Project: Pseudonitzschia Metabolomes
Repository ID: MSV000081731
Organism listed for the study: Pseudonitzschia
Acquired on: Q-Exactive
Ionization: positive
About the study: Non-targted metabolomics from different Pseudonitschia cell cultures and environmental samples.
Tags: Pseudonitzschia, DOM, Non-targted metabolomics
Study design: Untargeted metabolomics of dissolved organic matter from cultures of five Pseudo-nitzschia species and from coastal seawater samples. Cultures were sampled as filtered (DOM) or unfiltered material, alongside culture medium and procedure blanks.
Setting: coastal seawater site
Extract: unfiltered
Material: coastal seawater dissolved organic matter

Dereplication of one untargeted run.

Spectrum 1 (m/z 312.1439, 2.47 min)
1) 80.0497(102) [C5H6N+]
2) 86.0967(90)
3) 88.0394(98) [C3H6NO2+]
4) 95.0858(114) [C7H11+]
5) 119.0858(64) [C9H11+]
6) 120.0809(66)
7) 126.0551(69) [C6H8NO2+]
8) 129.1022(59)
9) 133.1014(87) [C10H13+]
10) 136.0757(61)
11) 152.0707(119) [C8H10NO2+]
12) 161.0964(131) [C11H13O+]
13) 166.0728(120)
14) 175.1118(93) [C12H15O+]
15) 193.1222(107) [C12H17O2+]
16) 198.0759(108) [C9H12NO4+]
17) 202.1229(165) [C13H16NO+]
18) 203.1069(108) [C13H15O2+]
19) 220.1333(156) [C13H18NO2+ (loss of C2H4O4)]
20) 230.1181(108) [C14H16NO2+ (loss of CH6O4)]
21) 248.0924(61)
22) 248.1283(409) [C14H18NO3+ (loss of CH2O2 + H2O)]
23) 266.1388(680) [C14H20NO4+ (loss of CH2O2)]
24) 276.0876(56)
25) 276.1237(95) [C15H18NO4+ (loss of 2 H2O)]
26) 294.0986(119)
27) 294.1342(302) [C15H20NO5+ (loss of H2O)]
28) 312.1458(999) [C15H22NO6+ (precursor)]
What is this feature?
[M+H]+ of C15H21NO6. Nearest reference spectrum 3-Pyrrolidineacetic acid, 2-carboxy-4-[(1Z,3E,5R)-5-carboxy-1-methyl-1,3-hexadien-1-yl]-, (2S,3S,4S)-, CC(=CC=CC(C)C(=O)O)C1CNC(C(=O)O)C1CC(=O)O; the fit is partial, so an isomer is as likely.

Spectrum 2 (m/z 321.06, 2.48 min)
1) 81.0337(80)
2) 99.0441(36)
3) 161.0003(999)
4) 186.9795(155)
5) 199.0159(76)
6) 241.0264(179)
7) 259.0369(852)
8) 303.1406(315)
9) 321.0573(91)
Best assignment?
Unassigned.

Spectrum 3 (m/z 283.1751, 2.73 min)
1) 89.0599(999) [C4H9O2+ from *CCOCCO]
2) 133.0861(448) [C6H13O3+ from *CCOCCOCCO]
3) 177.1126(93) [C8H17O4+ from *CCOCCOCCOCCO]
4) 283.1738(110) [C12H27O7+ (precursor)]
Best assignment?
[M+H]+ of Hexaethylene glycol (C12H26O7); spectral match. OCCOCCOCCOCCOCCOCCO. Belongs to Organic oxygen compounds > Organooxygen compounds.

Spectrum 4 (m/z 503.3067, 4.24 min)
1) 86.0967(31)
2) 87.0443(101) [C4H7O2+]
3) 89.0599(999) [C4H9O2+ from *CCOCCO]
4) 131.0706(34) [C6H11O3+]
5) 133.0862(640) [C6H13O3+ from *CCOCCOCCO]
6) 177.1125(133) [C8H17O4+ from *CCOCCOCCOCCO]
7) 447.3478(39)
Best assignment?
Level 2: undecaethylene glycol | C22H46O12 | [M+H]+ | OCCOCCOCCOCCOCCOCCOCCOCCOCCOCCOCCO Isomers are not excluded. Belongs to Organic oxygen compounds > Organooxygen compounds.

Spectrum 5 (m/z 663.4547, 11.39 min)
1) 327.0782(239)
2) 383.1414(395) [C22H24O4P+]
3) 439.2037(588) [C26H32O4P+]
4) 495.2666(999) [C30H40O4P+]
5) 551.3291(468) [C34H48O4P+]
6) 607.3919(311) [C38H56O4P+ (loss of C4H8)]
7) 663.4576(65) [C42H64O4P+ (precursor)]
What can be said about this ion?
[M+H]+, C42H63O4P, CC(C)(C)c1ccc(OP(=O)(Oc2ccc(C(C)(C)C)cc2C(C)(C)C)Oc2ccc(C(C)(C)C)cc2C(C)(C)C)c(C(C)(C)C)c1, Tris(2,4-di-tert-butylphenyl)phosphate [level 2]
